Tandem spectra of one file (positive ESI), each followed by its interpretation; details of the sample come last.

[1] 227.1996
55.054(10) <C4H7+ loss of C10H20O2>; 57.069(59) <C4H9+ loss of C10H18O2>; 67.054(5) <C5H7+ loss of C9H20O2>; 69.069(5) <C5H9+ loss of C9H18O2>; 71.085(15) <C5H11+ loss of C9H16O2>; 73.028(5) <C3H5O2+ loss of C11H22>; 81.069(7) <C6H9+ loss of C8H18O2>; 83.085(7) <C6H11+ loss of C8H16O2>; 85.100(7) <C6H13+ loss of C8H14O2>; 95.085(11) <C7H11+ loss of C7H16O2>; 97.100(3) <C7H13+ loss of C7H14O2>; 109.100(3) <C8H13+ loss of C6H14O2>; 185.029(3); 227.199(100) <C14H27O2+ precursor>
Annotation: Ion formula C14H27O2+; adduct and structure open. Eluted at 785 s.

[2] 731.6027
86.096(13) <C5H12N+>; 124.999(7) <C2H6O4P+>; 184.073(100) <C5H15NO4P+>; 266.283(12); 267.287(11)
Annotation: Ion formula C41H84N2O6P+; adduct and structure open. Eluted at 816 s.

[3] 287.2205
55.054(14) <C4H7+>; 69.069(100) <C5H9+>; 111.116(74) <C8H15+ loss of C8H16O4>
Annotation: 2,2,4-Trimethyl-1,3-pentadienol diisobutyrate, C16H30O4, [M+H]+, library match (level 2). SMILES C(OC(=O)C(C)C)(C(C)C)C(C)(C)COC(=O)C(C)C Isomers are not excluded. Eluted at 786 s.

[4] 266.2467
81.069(10) <C6H9+ loss of C11H23NO>; 83.085(5) <C6H11+ loss of C11H21NO>; 89.947(5); 122.096(9) <C8H12N+ loss of C9H20O>; 124.075(6) <C7H10NO+ loss of C10H22>; 126.090(28) <C7H12NO+ loss of C10H20>; 169.958(5); 266.246(100) <C17H32NO+ precursor>
Annotation: Ion formula C17H32NO+; adduct and structure open. Eluted at 783 s.

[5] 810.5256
60.080(5) <C3H10N+>; 71.072(7); 86.096(45) <C5H12N+>; 104.106(7) <C5H14NO+>; 124.999(17) <C2H6O4P+>; 163.015(5) <C5H8O4P+>; 181.025(5) <C5H10O5P+>; 184.072(100) <C5H15NO4P+>; 185.075(9); 478.326(7) <C24H49NO6P+>; 526.330(10)
Annotation: Ion formula C44H77NO10P+; adduct and structure open. Eluted at 757 s.
Chance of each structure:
9% CCCCCC=CCC1C=CC(=O)C1=CC1OC1CCCC(=O)OC(COC(=O)CCCCCCCCCCCCCCC)COP(=O)(O)OCC[N+](C)(C)C as [M]+
5% CCC=CCC=CC=CC(O)CCCCCCCC(=O)OCC(COP(=O)(O)OCC[N+](C)(C)C)OC(=O)CCCCCCCCc1oc(CCC)c(C)c1C as [M+H]+
4% CCC=CCC=CC=CC(O)CCCCCCCC(=O)OC(COC(=O)CCCCCCCCc1oc(CCC)c(C)c1C)COP(=O)(O)OCC[N+](C)(C)C as [M+H]+
3% CCC=CCC(O)C=CC=CCCCCCCCC(=O)OCC(COP(=O)(O)OCC[N+](C)(C)C)OC(=O)CCCCCCCCc1oc(CCC)c(C)c1C as [M+H]+
79% none of these

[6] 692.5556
86.096(11) <C5H12N+>; 124.999(5) <C2H6O4P+>; 184.072(100) <C5H15NO4P+>; 185.076(15)
Annotation: Level 3: PC O-30:0 | C38H78NO7P | [M+H]+. Only the total of carbons and double bonds is known. Eluted at 795 s.

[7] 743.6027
67.054(7) <C5H7+>; 81.069(7) <C6H9+>; 86.096(14) <C5H12N+>; 95.085(6) <C7H11+>; 124.998(7) <C2H6O4P+>; 184.072(100) <C5H15NO4P+>; 602.523(13) <C35H73NO4P+ loss of C7H11NO2>
Annotation: SM 37:2;O2, C42H83N2O6P, [M+H]+; sphingomyelin by its class-specific fragments. Sum composition; the individual chains are not resolved. Eluted at 804 s.

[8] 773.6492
86.096(15) <C5H12N+>; 124.999(9) <C2H6O4P+>; 146.981(23); 184.072(100) <C5H15NO4P+>; 649.507(6)
Annotation: Ion C44H90N2O6P+, likely [M+H]+ of C44H89N2O6P; structure open. Eluted at 781 s.

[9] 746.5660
67.054(9) <C5H7+>; 69.069(6) <C5H9+>; 81.069(11) <C6H9+>; 86.096(11) <C5H12N+>; 95.085(9) <C7H11+>; 109.100(5) <C8H13+>; 124.999(7) <C2H6O4P+>; 146.981(96); 147.984(5); 184.072(100) <C5H15NO4P+>; 185.076(26); 186.077(9); 602.522(8) <C35H73NO4P+ loss of C6H8O4>; 624.505(18) <C37H71NO4P+ loss of C4H10O4>
Annotation: Ion formula C41H81NO8P+; adduct and structure open. Likely class: Glycerophospholipids. Eluted at 795 s.

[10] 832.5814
86.096(19) <C5H12N+>; 124.999(10) <C2H6O4P+>; 184.072(100) <C5H15NO4P+>; 185.076(13); 650.583(4) <C44H76NO2+ loss of C4H7O6P>
Annotation: Ion C48H83NO8P+, likely [M+H]+ of C48H82NO8P; structure open. Likely class: Glycerophospholipids. Eluted at 774 s.

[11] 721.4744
57.069(7) <C4H9+>; 67.053(8) <C5H7+>; 71.085(5) <C5H11+>; 81.069(10) <C6H9+>; 95.085(11) <C7H11+>; 109.100(5) <C8H13+>; 146.980(100) <C2H5NaO4P+>; 184.072(15) <C9H12O4+•>; 575.501(8) <C37H67O4+ loss of C2H4NaO4P>; 597.483(20) <C37H66NaO4+ loss of C2H5O4P>
Annotation: Ion formula C39H71NaO8P+; adduct and structure open. This ion alone may not settle the call. Eluted at 765 s.

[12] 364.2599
55.054(6) <C4H7+>; 56.049(4) <C3H6N+>; 58.065(5) <C3H8N+>; 69.069(5) <C5H9+>; 83.085(4) <C6H11+>; 84.080(17) <C5H10N+>; 266.283(100) <C18H36N+ loss of H3PO4>; 364.260(34) <C18H39NO4P+ precursor>
Annotation: Ion formula C18H39NO4P+; adduct and structure open. Possibly formed in the source. Eluted at 815 s.

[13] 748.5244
67.054(10) <C5H7+>; 79.053(5) <C6H7+>; 81.069(6) <C6H9+>; 86.096(11) <C5H12N+>; 91.054(7) <C7H7+>; 93.069(4) <C7H9+>; 95.085(6) <C7H11+>; 105.069(5) <C8H9+>; 107.085(4) <C8H11+>; 124.999(5) <C2H6O4P+>; 184.072(100) <C5H15NO4P+>; 359.257(12) <C23H35O3+>; 614.188(4); 621.685(4)
Annotation: Ion formula C43H75NO7P+; adduct and structure open. Eluted at 774 s.

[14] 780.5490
86.096(23) <C5H12N+>; 124.999(7); 146.981(24) <C2H5NaO4P+>; 184.072(100); 597.486(6)
Annotation: Ion formula C42H80NNaO8P+; adduct and structure open. This ion alone may not settle the call. Eluted at 816 s.

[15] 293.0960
123.023(100) <C7H4FO+ loss of C12H10O>; 197.059(14) <C13H9O2+ loss of C6H5F>; 293.096(14) <C19H14FO2+ precursor>
Annotation: Ion C19H14FO2+, likely [M+H]+ of C19H13FO2; structure open. Eluted at 775 s.
Chance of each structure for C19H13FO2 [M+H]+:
13% (2-fluorophenyl)-(4-phenoxyphenyl)methanone, O=C(c1ccc(Oc2ccccc2)cc1)c1ccccc1F
5% (4-fluorophenyl)-(4-phenoxyphenyl)methanone, O=C(c1ccc(F)cc1)c1ccc(Oc2ccccc2)cc1
82% none of these

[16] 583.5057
55.054(47) <C4H7+>; 57.069(47) <C4H9+>; 67.054(86) <C5H7+>; 69.033(67) <C4H5O+>; 69.069(70) <C5H9+>; 71.085(33) <C5H11+>; 79.054(67) <C6H7+>; 81.069(86) <C6H9+>; 83.085(50) <C6H11+>; 91.053(49) <C7H7+>; 93.069(77) <C7H9+>; 95.085(89) <C7H11+>; 97.064(46) <C6H9O+>; 107.085(40) <C8H11+>; 109.100(37) <C8H13+>; 119.085(32) <C9H11+>; 121.100(50) <C9H13+>; 279.267(100) <C19H35O+>
Annotation: Tentative composition C39H67O3+. This ion alone may not settle the call. Eluted at 837 s.

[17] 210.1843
81.069(4) <C6H9+ loss of C7H15NO>; 84.080(4) <C5H10N+ loss of C8H14O>; 93.069(3) <C7H9+ loss of C6H15NO>; 107.085(6) <C8H11+ loss of C5H13NO>; 108.080(9) <C7H10N+ loss of C6H14O>; 109.088(4); 122.096(20) <C8H12N+ loss of C5H12O>; 124.075(9) <C7H10NO+ loss of C6H14>; 125.082(7); 126.090(36) <C7H12NO+ loss of C6H12>; 136.111(4) <C9H14N+ loss of C4H10O>; 140.106(4) <C8H14NO+ loss of C5H10>; 150.127(3) <C10H16N+ loss of C3H8O>; 168.137(3) <C10H18NO+ loss of C3H6>; 178.158(6) <C12H20N+ loss of CH4O>; 192.174(5) <C13H22N+ loss of H2O>; 194.096(5); 210.184(100) <C13H24NO+ precursor>
Annotation: Ion formula C13H24NO+; adduct and structure open. Eluted at 756 s.

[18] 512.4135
89.059(100) <C4H9O2+>; 120.095(6); 133.085(70) <C6H13O3+>; 177.111(23) <C8H17O4+>; 327.201(23); 375.862(5)
Annotation: Ion C26H58NO8+, likely [M+NH4]+ of C26H54O8; structure open. Eluted at 788 s.
Chance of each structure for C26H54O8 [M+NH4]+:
30% Dodecylheptaglycol, CCCCCCCCCCCCOCCOCCOCCOCCOCCOCCOCCO
5% CCCCCCCCCCC(C)OCCOCCOCCOCCOCCOCCOCCO (in silico)
65% none of these

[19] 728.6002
57.069(7) <C4H9+>; 60.080(6) <C3H10N+>; 71.085(8) <C5H11+>; 73.028(6) <C3H5O2+>; 82.110(6); 86.096(7) <C5H12N+>; 104.106(100) <C5H14NO+>; 132.101(27) <C6H14NO2+>; 146.981(14); 178.107(6) <C7H16NO4+>; 370.393(6); 467.915(4); 728.600(26) <C42H82NO8+ precursor>
Annotation: Tentative composition C42H82NO8+. Eluted at 845 s.

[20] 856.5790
86.096(20) <C5H12N+>; 124.999(8) <C2H6O4P+>; 146.981(14); 184.072(100) <C5H15NO4P+>
Annotation: [M+H]+ of PC 42:9, C50H82NO8P. Eluted at 814 s.

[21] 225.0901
95.049(21) <C6H7O+ loss of C9H6O>; 105.033(100) <C7H5O+ loss of C8H8O>; 165.069(47) <C13H9+ loss of C2H4O2>; 193.012(4); 194.072(4); 197.095(84) <C14H13O+ loss of CO>; 225.090(8) <C15H13O2+ precursor>
Annotation: Ion formula C15H13O2+; adduct and structure open. Eluted at 760 s.

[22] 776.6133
86.096(15) <C5H12N+>; 124.999(7) <C2H6O4P+>; 146.981(4); 184.073(100) <C5H15NO4P+>; 185.076(14); 186.077(10)
Annotation: [M+H]+ of PC 35:0, C43H86NO8P. Eluted at 814 s.

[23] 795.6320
86.096(35) <C5H12N+>; 124.999(8); 146.981(19) <C2H5NaO4P+>; 184.072(100); 612.566(30); 736.557(13) <C41H80NNaO6P+ loss of C3H9N>; 795.639(9)
Annotation: Ion formula C44H89N2NaO6P+; adduct and structure open. Eluted at 814 s.

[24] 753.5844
56.049(4) <C3H6N+>; 69.069(4) <C5H9+>; 71.072(8); 81.069(5) <C6H9+>; 83.085(4) <C6H11+>; 86.096(77) <C5H12N+>; 146.981(59) <C2H5NaO4P+>; 184.072(5); 336.325(5) <C22H42NO+>; 478.324(5); 530.526(5) <C36H68NO+>; 570.520(100); 694.511(44) <C38H74NNaO6P+ loss of C3H9N>; 753.586(7) <C41H83N2NaO6P+ precursor>
Annotation: [M+Na]+ of SM 36:1;O2, C41H83N2O6P. Eluted at 845 s.

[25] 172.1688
57.069(37) <C4H9+ loss of C6H13NO>; 60.044(54) <C2H6NO+ loss of C8H16>; 71.085(3) <C5H11+ loss of C5H11NO>; 74.096(7) <C4H12N+ loss of C6H10O>; 88.075(3) <C4H10NO+ loss of C6H12>; 102.091(3) <C5H12NO+ loss of C5H10>; 115.969(4); 116.106(50) <C6H14NO+ loss of C4H8>; 126.090(3); 129.068(3); 129.985(8); 130.158(36) <C8H20N+ loss of C2H2O>; 144.000(7); 158.016(4); 172.169(100) <C10H22NO+ precursor>
Annotation: Ion C10H22NO+, likely [M+H]+ of C10H21NO; structure open. Likely class: Carboxylic acids and derivatives. Eluted at 758 s.
Chance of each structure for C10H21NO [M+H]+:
27% N,N-Dibutylacetamide, CCCCN(CCCC)C(C)=O
3% CCC(C)CCCCNC(C)=O (in silico)
70% none of these

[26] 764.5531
67.054(11) <C5H7+>; 69.033(11) <C4H5O+>; 69.069(9) <C5H9+>; 79.054(7) <C6H7+>; 81.069(15) <C6H9+>; 83.085(7) <C6H11+>; 86.096(46) <C5H12N+>; 93.069(8) <C7H9+>; 95.085(14) <C7H11+>; 97.064(8) <C6H9O+>; 109.100(6) <C8H13+>; 121.100(6) <C9H13+>; 146.981(100) <C2H5NaO4P+>; 236.148(10); 279.267(19) <C19H35O+>; 500.394(6); 581.489(7) <C39H65O3+ loss of C3H15NNaO4P>; 705.479(22) <C39H71NaO7P+ loss of C3H9N>
Annotation: Ion formula C42H80NNaO7P+; adduct and structure open. Likely class: Glycerophospholipids. Eluted at 843 s.

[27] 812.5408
71.072(5); 86.096(43) <C5H12N+>; 87.099(4); 104.106(7) <C5H14NO+>; 124.999(10) <C2H6O4P+>; 163.014(6) <C5H8O4P+>; 184.073(100) <C5H15NO4P+>; 185.076(15); 186.077(11); 478.331(8); 528.344(8)
Annotation: Ion formula C44H79NO10P+; adduct and structure open. Eluted at 825 s.

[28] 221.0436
55.054(8); 81.069(13); 91.053(15) <C7H7+ loss of C4H2O5>; 95.048(14); 95.085(12); 105.069(14) <C8H9+ loss of C3O5>; 109.027(15) <C6H5O2+ loss of C5H4O3>; 109.064(10); 119.048(10) <C8H7O+ loss of C3H2O4>; 119.084(15); 121.100(8); 137.022(9) <C7H5O3+ loss of C4H4O2>; 147.043(13) <C9H7O2+ loss of C2H2O3>; 165.017(39) <C8H5O4+ loss of C3H4O>; 175.038(18) <C10H7O3+ loss of CH2O2>; 193.012(100) <C9H5O5+ loss of C2H4>; 193.048(32) <C10H9O4+ loss of CO>; 221.043(18) <C11H9O5+ precursor>
Annotation: Ion formula C11H9O5+; adduct and structure open. Eluted at 761 s.

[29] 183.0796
55.017(8) <C3H3O+ loss of C10H8>; 55.054(15); 57.069(22); 67.054(15) <C5H7+ loss of C8H4O>; 79.054(11) <C6H7+ loss of C7H4O>; 81.069(34); 84.959(8); 91.054(10) <C7H7+ loss of C6H4O>; 95.048(34) <C6H7O+ loss of C7H4>; 95.085(22); 98.983(27); 105.033(100) <C7H5O+ loss of C6H6>; 109.064(21); 123.079(19); 141.069(17) <C11H9+ loss of C2H2O>; 153.069(18) <C12H9+ loss of CH2O>; 155.084(24) <C12H11+ loss of CO>; 183.079(14) <C13H11O+ precursor>
Annotation: Ion formula C13H11O+; adduct and structure open. Eluted at 760 s.

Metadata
Acquired on: Orbitrap Fusion Lumos
Run type: blank
Method: C18 HSS T3, positive mode
Data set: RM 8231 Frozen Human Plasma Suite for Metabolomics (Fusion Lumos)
